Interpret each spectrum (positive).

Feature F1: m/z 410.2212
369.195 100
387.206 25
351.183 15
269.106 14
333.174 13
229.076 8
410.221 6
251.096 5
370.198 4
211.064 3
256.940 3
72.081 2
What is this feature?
No confident match or formula. Observed at 685 s.

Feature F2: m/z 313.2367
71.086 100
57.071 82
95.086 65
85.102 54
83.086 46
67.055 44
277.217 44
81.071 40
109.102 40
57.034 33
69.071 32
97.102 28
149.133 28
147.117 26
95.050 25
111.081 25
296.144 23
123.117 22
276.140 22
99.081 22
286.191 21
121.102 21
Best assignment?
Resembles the [M+H-H2O]+ spectrum of 8-hydroxy-8-(3-octyloxiran-2-yl)octanoic acid (CCCCCCCCC1OC1C(O)CCCCCCC(=O)O, m/z 297.2424); the precursor differs by +O. Ion formula C18H33O4+. The scaffold is a hypothesis. Observed at 692 s.
Annotated peaks: 277.217: C18H29O2+; 149.133: C11H17+; 147.117: C11H15+; 123.117: C9H15+; 121.102: C9H13+; 111.081: C7H11O+; 109.102: C8H13+; 99.081: C6H11O+; 97.102: C7H13+; 95.086: C7H11+; 95.050: C6H7O+; 85.102: C6H13+; 83.086: C6H11+; 81.071: C6H9+; 71.086: C5H11+; 69.071: C5H9+; 67.055: C5H7+; 57.071: C4H9+

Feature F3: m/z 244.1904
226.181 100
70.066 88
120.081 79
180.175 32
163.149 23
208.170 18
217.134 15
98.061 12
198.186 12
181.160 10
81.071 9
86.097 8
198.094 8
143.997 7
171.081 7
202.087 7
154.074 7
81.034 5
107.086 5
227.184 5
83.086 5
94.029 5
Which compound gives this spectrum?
C13H26NO3+; most likely C13H25NO3 as [M+H]+. No structure assigned. Confidence 0.94. Observed at 679 s.
Annotated peaks: 226.181: C13H24NO2+; 208.170: C13H22NO+; 198.186: C12H24NO+; 181.160: C12H21O+; 180.175: C12H22N+; 163.149: C12H19+; 120.081: C8H10N+; 107.086: C8H11+; 98.061: C5H8NO+; 94.029: C5H4NO+; 86.097: C5H12N+; 83.086: C6H11+; 81.071: C6H9+; 81.034: C5H5O+; 70.066: C4H8N+

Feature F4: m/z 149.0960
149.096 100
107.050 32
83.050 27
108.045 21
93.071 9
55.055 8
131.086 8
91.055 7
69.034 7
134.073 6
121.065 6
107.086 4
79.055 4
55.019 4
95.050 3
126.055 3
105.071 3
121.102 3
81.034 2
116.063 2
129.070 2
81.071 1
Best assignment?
Ion formula C10H13O+; adduct and structure open. Confidence 1.00. Observed at 683 s.
Annotated peaks: 149.096: C10H13O+ (precursor); 134.073: C9H10O+•; 131.086: C10H11+; 121.102: C9H13+; 121.065: C8H9O+; 107.086: C8H11+; 107.050: C7H7O+; 105.071: C8H9+; 95.050: C6H7O+; 93.071: C7H9+; 91.055: C7H7+; 83.050: C5H7O+; 81.034: C5H5O+; 79.055: C6H7+; 69.034: C4H5O+; 55.055: C4H7+; 55.019: C3H3O+

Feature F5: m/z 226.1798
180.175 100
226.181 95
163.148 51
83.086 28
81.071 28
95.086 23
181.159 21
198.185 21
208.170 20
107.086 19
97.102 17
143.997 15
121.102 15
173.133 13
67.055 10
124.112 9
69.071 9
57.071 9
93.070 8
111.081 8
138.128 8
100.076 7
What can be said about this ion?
Ion formula C13H24NO2+; adduct and structure open. Confidence 1.00. Observed at 680 s.
Annotated peaks: 226.181: C13H24NO2+ (precursor); 208.170: C13H22NO+; 198.185: C12H24NO+; 181.159: C12H21O+; 180.175: C12H22N+; 173.133: C13H17+; 163.148: C12H19+; 138.128: C9H16N+; 124.112: C8H14N+; 121.102: C9H13+; 111.081: C7H11O+; 107.086: C8H11+; 100.076: C5H10NO+; 97.102: C7H13+; 95.086: C7H11+; 93.070: C7H9+; 83.086: C6H11+; 81.071: C6H9+; 69.071: C5H9+; 67.055: C5H7+; 57.071: C4H9+

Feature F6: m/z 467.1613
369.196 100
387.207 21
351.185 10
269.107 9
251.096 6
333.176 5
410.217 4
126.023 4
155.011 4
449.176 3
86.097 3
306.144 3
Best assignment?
No confident match or formula. Observed at 690 s.

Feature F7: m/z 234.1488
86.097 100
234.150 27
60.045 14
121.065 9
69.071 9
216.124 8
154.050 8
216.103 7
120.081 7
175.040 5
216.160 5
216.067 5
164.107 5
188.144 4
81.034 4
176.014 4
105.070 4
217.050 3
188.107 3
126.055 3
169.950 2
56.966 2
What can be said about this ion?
Ion formula C14H20NO2+; adduct and structure open. Confidence 0.99. Observed at 686 s.
Annotated peaks: 234.150: C14H20NO2+ (precursor); 188.144: C13H18N+; 164.107: C10H14NO+; 121.065: C8H9O+; 120.081: C8H10N+; 86.097: C5H12N+; 81.034: C5H5O+; 69.071: C5H9+; 60.045: C2H6NO+

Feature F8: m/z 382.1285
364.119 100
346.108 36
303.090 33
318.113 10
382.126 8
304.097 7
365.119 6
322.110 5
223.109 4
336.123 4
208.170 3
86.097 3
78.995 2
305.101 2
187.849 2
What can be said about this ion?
Ion formula C21H20NO6+; adduct and structure open. Confidence 0.97. Observed at 683 s.
Annotated peaks: 382.126: C21H20NO6+ (precursor); 364.119: C21H18NO5+; 346.108: C21H16NO4+; 322.110: C19H16NO4+; 318.113: C20H16NO3+; 304.097: C19H14NO3+; 303.090: C19H13NO3+•

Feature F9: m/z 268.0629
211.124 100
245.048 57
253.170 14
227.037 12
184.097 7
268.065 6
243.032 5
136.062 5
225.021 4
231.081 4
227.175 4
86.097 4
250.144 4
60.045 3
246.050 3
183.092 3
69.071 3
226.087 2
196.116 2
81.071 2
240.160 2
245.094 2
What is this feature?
Unassigned. Observed at 692 s.

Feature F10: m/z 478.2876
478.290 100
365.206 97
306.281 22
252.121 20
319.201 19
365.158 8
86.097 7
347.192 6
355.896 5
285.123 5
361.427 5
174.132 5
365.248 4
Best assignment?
C23H41N3NaO6+; most likely C23H41N3O6 as [M+Na]+. No structure assigned. Confidence 0.94. Observed at 679 s.
Annotated peaks: 478.290: C23H41N3NaO6+ (precursor); 365.206: C17H30N2NaO5+; 319.201: C16H28N2NaO3+; 306.281: C20H36NO+; 252.121: C8H18N3O6+; 86.097: C5H12N+

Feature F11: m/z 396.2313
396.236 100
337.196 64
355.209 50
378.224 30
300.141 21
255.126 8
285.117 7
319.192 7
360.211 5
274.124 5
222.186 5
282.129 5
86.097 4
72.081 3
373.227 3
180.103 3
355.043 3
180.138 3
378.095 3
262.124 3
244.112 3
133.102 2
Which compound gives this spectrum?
Formula only (level 4): C28H29NO, [M+H]+. Observed at 691 s.
Annotated peaks: 396.236: C28H30NO+ (precursor); 378.224: C28H28N+; 355.209: C26H27O+; 337.196: C26H25+; 300.141: C21H18NO+; 282.129: C21H16N+; 274.124: C19H16NO+; 262.124: C18H16NO+; 86.097: C5H12N+; 72.081: C4H10N+

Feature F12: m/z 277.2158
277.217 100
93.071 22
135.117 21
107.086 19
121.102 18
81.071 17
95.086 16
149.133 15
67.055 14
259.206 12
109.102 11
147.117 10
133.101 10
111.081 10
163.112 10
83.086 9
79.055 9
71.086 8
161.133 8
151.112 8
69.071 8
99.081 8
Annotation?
Ion formula C18H29O2+; adduct and structure open. Confidence 1.00. Observed at 687 s.
Annotated peaks: 277.217: C18H29O2+ (precursor); 259.206: C18H27O+; 163.112: C11H15O+; 161.133: C12H17+; 151.112: C10H15O+; 149.133: C11H17+; 147.117: C11H15+; 135.117: C10H15+; 133.101: C10H13+; 121.102: C9H13+; 111.081: C7H11O+; 109.102: C8H13+; 107.086: C8H11+; 99.081: C6H11O+; 95.086: C7H11+; 93.071: C7H9+; 83.086: C6H11+; 81.071: C6H9+; 79.055: C6H7+; 71.086: C5H11+; 69.071: C5H9+; 67.055: C5H7+

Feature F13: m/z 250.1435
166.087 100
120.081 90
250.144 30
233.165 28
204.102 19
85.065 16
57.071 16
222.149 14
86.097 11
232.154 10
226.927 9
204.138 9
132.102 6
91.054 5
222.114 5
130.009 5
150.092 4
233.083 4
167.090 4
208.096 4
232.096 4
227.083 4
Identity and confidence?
Ion formula C14H20NO3+; adduct and structure open. Confidence 1.00. Observed at 680 s.
Annotated peaks: 250.144: C14H20NO3+ (precursor); 222.149: C13H20NO2+; 222.114: C12H16NO3+; 204.102: C12H14NO2+; 166.087: C9H12NO2+; 150.092: C9H12NO+; 132.102: C6H14NO2+; 120.081: C8H10N+; 91.054: C7H7+; 86.097: C5H12N+; 85.065: C5H9O+; 57.071: C4H9+

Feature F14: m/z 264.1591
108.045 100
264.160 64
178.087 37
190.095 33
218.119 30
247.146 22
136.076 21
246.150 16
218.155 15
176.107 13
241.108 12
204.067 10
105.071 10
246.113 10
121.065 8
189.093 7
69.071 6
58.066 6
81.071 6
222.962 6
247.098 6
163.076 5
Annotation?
C15H22NO3+; most likely C15H21NO3 as [M+H]+. No structure assigned. Confidence 0.95. Observed at 692 s.
Annotated peaks: 264.160: C15H22NO3+ (precursor); 246.150: C15H20NO2+; 218.155: C14H20NO+; 218.119: C13H16NO2+; 189.093: C12H13O2+; 178.087: C10H12NO2+; 176.107: C11H14NO+; 163.076: C10H11O2+; 136.076: C8H10NO+; 121.065: C8H9O+; 108.045: C6H6NO+; 105.071: C8H9+; 81.071: C6H9+; 69.071: C5H9+; 58.066: C3H8N+

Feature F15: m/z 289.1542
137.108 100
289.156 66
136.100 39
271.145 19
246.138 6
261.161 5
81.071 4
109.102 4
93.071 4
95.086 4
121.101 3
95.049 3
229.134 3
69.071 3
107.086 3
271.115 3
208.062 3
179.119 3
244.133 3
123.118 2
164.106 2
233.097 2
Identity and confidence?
Best ion formula, uncertain: C16H21N2O3+. Confidence 0.63. Observed at 691 s.
Annotated peaks: 289.156: C16H21N2O3+ (precursor); 271.145: C16H19N2O2+; 261.161: C15H21N2O2+; 137.108: C8H13N2+; 136.100: C8H12N2+•; 109.102: C8H13+; 81.071: C6H9+

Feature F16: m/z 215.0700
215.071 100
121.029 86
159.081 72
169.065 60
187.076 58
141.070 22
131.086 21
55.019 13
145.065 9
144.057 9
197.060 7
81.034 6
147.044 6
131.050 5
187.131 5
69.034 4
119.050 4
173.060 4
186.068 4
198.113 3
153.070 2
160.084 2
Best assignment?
C13H11O3+; most likely C13H10O3 as [M+H]+. No structure assigned. Confidence 0.97. Observed at 686 s.
Annotated peaks: 215.071: C13H11O3+ (precursor); 197.060: C13H9O2+; 187.076: C12H11O2+; 173.060: C11H9O2+; 169.065: C12H9O+; 159.081: C11H11O+; 147.044: C9H7O2+; 145.065: C10H9O+; 144.057: C10H8O+•; 141.070: C11H9+; 131.086: C10H11+; 131.050: C9H7O+; 121.029: C7H5O2+; 119.050: C8H7O+; 81.034: C5H5O+; 69.034: C4H5O+; 55.019: C3H3O+

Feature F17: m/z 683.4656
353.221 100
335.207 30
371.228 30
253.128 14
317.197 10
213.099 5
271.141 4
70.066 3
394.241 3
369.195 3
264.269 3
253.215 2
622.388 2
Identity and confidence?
Unassigned. Observed at 688 s.

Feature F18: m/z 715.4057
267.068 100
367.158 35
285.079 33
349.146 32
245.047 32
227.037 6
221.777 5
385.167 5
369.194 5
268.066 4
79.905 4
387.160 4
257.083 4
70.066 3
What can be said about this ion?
Unassigned. Observed at 688 s.

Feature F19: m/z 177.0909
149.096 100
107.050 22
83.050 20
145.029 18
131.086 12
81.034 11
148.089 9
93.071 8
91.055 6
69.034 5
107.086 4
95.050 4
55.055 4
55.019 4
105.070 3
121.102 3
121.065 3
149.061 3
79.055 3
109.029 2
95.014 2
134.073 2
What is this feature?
Ion formula C11H13O2+; adduct and structure open. Confidence 0.99. Observed at 697 s.
Annotated peaks: 149.096: C10H13O+; 131.086: C10H11+; 107.086: C8H11+; 107.050: C7H7O+; 93.071: C7H9+; 91.055: C7H7+; 83.050: C5H7O+; 81.034: C5H5O+; 69.034: C4H5O+

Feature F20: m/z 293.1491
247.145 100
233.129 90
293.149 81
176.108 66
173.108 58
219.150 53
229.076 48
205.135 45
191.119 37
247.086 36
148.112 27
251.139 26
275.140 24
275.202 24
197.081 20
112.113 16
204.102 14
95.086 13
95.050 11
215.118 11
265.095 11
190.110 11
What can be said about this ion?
C15H21N2O4+; most likely C15H20N2O4 as [M+H]+. No structure assigned. Confidence 0.76. Observed at 683 s.
Annotated peaks: 293.149: C15H21N2O4+ (precursor); 275.140: C15H19N2O3+; 251.139: C13H19N2O3+; 247.145: C14H19N2O2+; 233.129: C13H17N2O2+; 219.150: C13H19N2O+; 215.118: C13H15N2O+; 205.135: C12H17N2O+; 197.081: C10H13O4+; 191.119: C11H15N2O+; 176.108: C11H14NO+; 173.108: C11H13N2+; 148.112: C10H14N+; 112.113: C7H14N+; 95.086: C7H11+; 95.050: C6H7O+

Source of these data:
Source given for the study: cereal vinegar sediment (food)
Instrument: Q Exactive HF-X
Run details: extract: 80% methanol; material: cereal vinegar sediment; method: positive mode, HSS T3, Q Exactive HF-X
Dataset: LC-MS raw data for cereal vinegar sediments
